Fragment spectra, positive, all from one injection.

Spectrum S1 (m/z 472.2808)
* 72.0810(84) C4H10N+
* 100.0757(7) C5H10NO+
* 107.0490(13) C7H7O+
* 112.1120(7) C7H14N+
* 137.0596(22) C8H9O2+
* 149.0599(6) C9H9O2+
* 179.0700(7) C10H11O3+
* 205.1335(17) C12H17N2O+
* 206.1175(100) C12H16NO2+
* 220.1332(6) C13H18NO2+
* 223.1440(3)
* 235.1440(17) C13H19N2O2+
* 236.1280(79) C13H18NO3+
* 250.1443(7) C14H20NO3+
* 276.2070(7) C16H26N3O+
* 277.1906(7) C16H25N2O2+
* 294.2174(4) C16H28N3O2+
* 306.2176(6) C17H28N3O2+
* 307.2007(7) C17H27N2O3+
* 324.2278(5) C17H30N3O3+
* 455.2535(9) C26H35N2O5+ (NH3 lost)
* 472.2803(74) precursor
ID: C26H38N3O5+; most likely C26H37N3O5 as [M+H]+. No structure assigned. Class: Phenols. Retention time: 2.9 min.
Structure candidates for C26H37N3O5 [M+H]+, most likely first: COc1cc(CCC(=O)NCCCN(CCCCN)C(=O)CCc2ccc(O)cc2)ccc1O (in silico) (0.12); COc1cc(CCC(=O)N(CCCCN)CCCNC(=O)CCc2ccc(O)cc2)ccc1O (in silico) (0.05); something else (0.83)

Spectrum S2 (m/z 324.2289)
* 72.0810(54) C4H10N+
* 84.0808(2)
* 100.0756(5) C5H10NO+
* 109.0760(5) C6H9N2+
* 112.1122(3)
* 126.1024(2)
* 136.0617(6)
* 136.0866(3)
* 137.0596(18) C8H9O2+
* 145.0277(2)
* 177.0546(7) C10H9O3+
* 179.0708(5) C10H11O3+
* 236.1280(100) C13H18NO3+ (C4H12N2 lost)
* 253.1552(10) C13H21N2O3+ (C4H9N lost)
* 265.1544(5) C14H21N2O3+ (C3H9N lost)
* 288.1586(4)
* 288.1952(6)
* 306.1725(2)
* 306.2060(6)
* 307.2014(33) C17H27N2O3+ (NH3 lost)
* 324.2253(37) precursor
ID: C17H30N3O3+; most likely C17H29N3O3 as [M+H]+. No structure assigned. Class: Phenols. Retention time: 2.9 min.
Structure candidates for C17H29N3O3 [M+H]+, most likely first: COc1cc(CCC(=O)NCCCNCCCCN)ccc1O (in silico) (0.19); COc1cc(CCC(=O)NCCCCNCCCN)ccc1O (in silico) (0.03); something else (0.78)

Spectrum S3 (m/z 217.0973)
* 70.0654(8) C4H8N+
* 72.0447(38) C3H6NO+
* 100.0393(100) C4H6NO2+
* 118.0652(47) C8H8N+ (C4H5NO2 lost)
* 129.0698(9) C10H9+ (C2H4N2O2 lost)
* 130.0652(28) C9H8N+ (C3H5NO2 lost)
* 133.0644(6) C9H9O+ (C3H4N2O lost)
* 143.0858(10) C11H11+ (CH2N2O2 lost)
* 145.1013(5) C11H13+ (CN2O2 lost)
* 157.0763(44) C10H9N2+ (C2H4O2 lost)
* 157.1015(13)
* 158.0603(40) C10H8NO+ (C2H5NO lost)
* 161.0958(7) C11H13O+ (CN2O lost)
* 171.0924(5) C11H11N2+ (CH2O2 lost)
* 171.1168(12)
* 175.0869(67) C10H11N2O+ (C2H2O lost)
* 189.0739(8)
* 189.1268(6)
* 199.0870(7) C12H11N2O+ (H2O lost)
* 199.1121(6)
* 199.1502(7)
* 217.0979(24) precursor
ID: Composition C12H13N2O2+; not identified further. Class: Indoles and derivatives. Retention time: 2.9 min.

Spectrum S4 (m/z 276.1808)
* 70.0655(3)
* 72.0812(3)
* 81.0701(3)
* 88.0394(13) C3H6NO2+
* 95.0856(3)
* 121.1015(4)
* 138.1280(3)
* 149.0966(4) C10H13O+
* 163.1121(4)
* 166.1226(12) C10H16NO+
* 182.1538(14) C11H20NO+ (C2H6O4 lost)
* 184.1332(100) C10H18NO2+ (C3H8O3 lost)
* 191.1063(7) C12H15O2+ (CH11NO3 lost)
* 198.1490(9) C11H20NO2+ (C2H6O3 lost)
* 205.1061(3)
* 208.1333(16) C12H18NO2+ (CH8O3 lost)
* 214.1805(6) C12H24NO2+ (CH2O3 lost)
* 216.1598(12) C11H22NO3+ (C2H4O2 lost)
* 240.1596(15) C13H22NO3+ (2 H2O lost)
* 244.0942(9)
* 244.1530(5)
* 276.1815(38) precursor
ID: Composition C13H26NO5+; not identified further. Retention time: 2.9 min.

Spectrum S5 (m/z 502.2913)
* 72.0810(45) C4H10N+
* 100.0757(5) C5H10NO+
* 112.1120(4)
* 137.0596(25) C8H9O2+
* 179.0702(8) C10H11O3+
* 235.1440(18) C13H19N2O2+
* 236.1281(100) C13H18NO3+
* 250.1438(7) C14H20NO3+
* 253.1544(4)
* 306.2176(8) C17H28N3O2+
* 307.2014(8) C17H27N2O3+
* 324.2277(6) C17H30N3O3+
* 485.2654(4)
* 502.2910(40) precursor
ID: C27H40N3O6+; most likely C27H39N3O6 as [M+H]+. No structure assigned. Class: Phenols. Retention time: 3.0 min.
Structure candidates for C27H39N3O6 [M+H]+, most likely first: COc1cc(CCC(=O)NCCCCNCCCNC(=O)CCc2ccc(O)c(OC)c2)ccc1O (in silico) (0.16); COc1ccc(CCC(=O)NCCCCNCCCNC(=O)CCc2ccc(OC)c(O)c2)cc1O (in silico) (0.03); something else (0.81)

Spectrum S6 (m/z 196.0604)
* 84.0443(1)
* 91.0541(1) C7H7+
* 105.0697(1)
* 107.0854(1)
* 108.0443(1)
* 109.0519(1)
* 110.0359(2)
* 122.0600(1) C7H8NO+ (C2H2O3 lost)
* 123.0437(1)
* 125.0597(1)
* 136.0388(1)
* 137.0471(28) C7H7NO2+•
* 150.0912(2)
* 152.0705(1)
* 153.0417(1)
* 153.0536(1)
* 154.0860(1)
* 166.0132(1)
* 178.1225(23)
* 180.0292(1)
* 181.0369(10) C8H7NO4+•
* 196.0603(100) precursor
ID: C9H10NO4+; most likely C9H9NO4 as [M+H]+. No structure assigned. Retention time: 3.0 min.
Structure candidates for C9H9NO4 [M+H]+, most likely first: 5,6-dimethoxy-3H-1,3-benzoxazol-2-one, COc1cc2[nH]c(=O)oc2cc1OC (0.24); 2-Hydroxy-6,7-dimethoxybenzoxazole, COc1ccc2[nH]c(=O)oc2c1OC (0.18); 4,6-dimethoxy-3H-1,3-benzoxazol-2-one, COc1cc(OC)c2[nH]c(=O)oc2c1 (0.13); 5,6-dimethoxy-1H-2,1-benzoxazol-3-one, COc1cc2[nH]oc(=O)c2cc1OC (0.04); something else (0.41)

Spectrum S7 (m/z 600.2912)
* 70.0654(5) C4H8N+
* 72.0811(5) C4H10N+
* 84.0808(10) C5H10N+
* 111.0442(10) C6H7O2+
* 147.0439(100) C9H7O2+
* 150.0913(42) C9H12NO+
* 180.1018(47) C10H14NO2+
* 198.1125(14) C10H16NO3+
* 203.1182(5) C12H15N2O+
* 204.1018(100) C12H14NO2+
* 216.1231(18) C10H18NO4+
* 234.1341(8) C10H20NO5+
* 273.1597(23) C16H21N2O2+
* 275.1754(17) C16H23N2O2+
* 288.1493(8) C19H18N3+
* 292.2021(9) C16H26N3O2+
* 370.2121(14) C21H28N3O3+
* 382.2117(9) C22H28N3O3+
* 400.2231(13) C22H30N3O4+
* 438.2378(10) C25H32N3O4+
* 516.2501(17) C30H34N3O5+ (CH8O4 lost)
* 546.2593(13) C31H36N3O6+ (3 H2O lost)
ID: C31H42N3O9+; most likely C31H41N3O9 as [M+H]+. No structure assigned. Retention time: 3.0 min.
Structure candidates for C31H41N3O9 [M+H]+, most likely first: O=C(C=Cc1ccc(O)cc1)NCCCN(CCCCNCC(=O)C(O)C(O)C(O)CO)C(=O)C=Cc1ccc(O)cc1 (in silico) (0.14); something else (0.86)

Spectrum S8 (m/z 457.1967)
* 70.0654(8) C4H8N+
* 72.0811(30) C4H10N+
* 98.0601(5) C5H8NO+
* 115.0867(6) C5H11N2O+
* 137.0599(6) C8H9O2+
* 145.0282(23) C9H5O2+
* 177.0546(100) C10H9O3+
* 201.0545(20) C12H9O3+
* 214.0496(10) C12H8NO3+
* 246.0760(10) C13H12NO4+
* 256.0601(11) C14H10NO4+
* 259.0966(19) C15H15O4+
* 265.1545(9) C14H21N2O3+
* 281.1500(10) C14H21N2O4+
* 288.1223(13) C16H18NO4+
* 323.0914(27) C19H15O5+
* 325.1084(7)
* 333.1439(5) C17H21N2O5+
* 351.0857(25)
* 422.1599(22) C24H24NO6+ (H2O + NH3 lost)
* 439.1859(26) C24H27N2O6+ (H2O lost)
* 457.1929(15) precursor
ID: C24H29N2O7+; most likely C24H28N2O7 as [M+H]+. No structure assigned. Retention time: 3.0 min.

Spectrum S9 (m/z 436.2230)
* 72.0810(13) C4H10N+
* 112.1121(4) C7H14N+
* 145.0284(10) C9H5O2+
* 146.0360(7) C9H6O2+•
* 155.1177(3) C8H15N2O+
* 172.1447(2)
* 202.0862(3) C12H12NO2+
* 203.0940(7) C12H13NO2+•
* 218.0812(3) C12H12NO3+
* 263.0699(7) C17H11O3+
* 265.0858(14) C17H13O3+
* 290.0811(10) C18H12NO3+
* 291.0650(23) C18H11O4+
* 293.0799(4) C18H13O4+
* 320.1281(8) C20H18NO3+
* 347.1393(7) C21H19N2O3+ (C4H11NO lost)
* 348.1229(68) C21H18NO4+ (C4H12N2 lost)
* 362.1372(3)
* 365.1482(4) C21H21N2O4+ (C4H9N lost)
* 418.2121(6) C25H28N3O3+ (H2O lost)
* 419.1963(37) C25H27N2O4+ (NH3 lost)
* 436.2230(100) precursor
ID: C25H30N3O4+; most likely C25H29N3O4 as [M+H]+. No structure assigned. Retention time: 3.1 min.
Structure candidates for C25H29N3O4 [M+H]+, most likely first: Cadabicine, O=C1C=Cc2ccc(O)c(c2)Oc2ccc(cc2)C=CC(=O)NCCCNCCCCN1 (0.28); O=C1C=Cc2ccc(cc2)Oc2cc(ccc2O)C=CC(=O)NCCCNCCCCN1 (in silico) (0.08); something else (0.64)

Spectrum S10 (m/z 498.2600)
* 72.0810(14)
* 129.1388(2)
* 145.0283(21) C9H5O2+
* 177.0545(100) C10H9O3+ feruloyl acylium
* 233.1279(5)
* 234.1124(52) C13H16NO3+ from *CCCNC(=O)C=Cc1ccc(O)c(OC)c1
* 248.1285(3)
* 251.1386(5)
* 304.2018(7)
* 305.1856(11) C17H25N2O3+
* 322.2124(45) C17H28N3O3+
* 498.2595(22) precursor
ID: [M+H]+, C27H35N3O6, COc1cc(C=CC(=O)NCCCCNCCCNC(=O)C=Cc2ccc(O)c(OC)c2)ccc1O, Di-feruloyl-spermidine [level 2]. Compound class: Phenols. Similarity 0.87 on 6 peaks. Retention time: 3.2 min.

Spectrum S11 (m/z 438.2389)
* 72.0810(18) C4H10N+
* 112.1121(3)
* 119.0491(4)
* 129.1385(2)
* 147.0439(89) C9H7O2+
* 203.1175(5) C12H15N2O+
* 204.1017(100) C12H14NO2+
* 218.1173(11) C13H16NO2+
* 221.1284(7) C12H17N2O2+
* 274.1910(6) C16H24N3O+
* 275.1751(15) C16H23N2O2+
* 292.2016(52) C16H26N3O2+
* 421.2115(10) C25H29N2O4+ (NH3 lost)
* 438.2384(56) precursor
ID: Composition C25H32N3O4+; not identified further. Retention time: 3.2 min.

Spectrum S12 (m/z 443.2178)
* 70.0654(4)
* 72.0811(100) C4H10N+
* 86.0966(2)
* 89.1075(4) C4H13N2+
* 98.0601(5) C5H8NO+
* 115.0866(3)
* 135.0805(2)
* 145.0285(3)
* 163.0753(16) C10H11O2+
* 165.0545(8) C9H9O3+
* 177.0546(14) C10H9O3+
* 193.0493(12) C10H9O4+
* 234.1489(6) C14H20NO2+
* 251.1755(2)
* 267.1704(2)
* 312.1232(8) C18H18NO4+
* 313.1068(20) C18H17O5+
* 354.1337(20) C20H20NO5+ (C4H11NO lost)
* 355.1172(15) C20H19O6+ (C4H12N2 lost)
* 425.2069(43) C24H29N2O5+ (H2O lost)
* 426.1906(10) C24H28NO6+ (NH3 lost)
* 443.2174(59) precursor
ID: Composition C24H31N2O6+; not identified further. Retention time: 3.2 min.

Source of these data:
Source given for the study: environmental samples
Acquired on: Q Exactive
Study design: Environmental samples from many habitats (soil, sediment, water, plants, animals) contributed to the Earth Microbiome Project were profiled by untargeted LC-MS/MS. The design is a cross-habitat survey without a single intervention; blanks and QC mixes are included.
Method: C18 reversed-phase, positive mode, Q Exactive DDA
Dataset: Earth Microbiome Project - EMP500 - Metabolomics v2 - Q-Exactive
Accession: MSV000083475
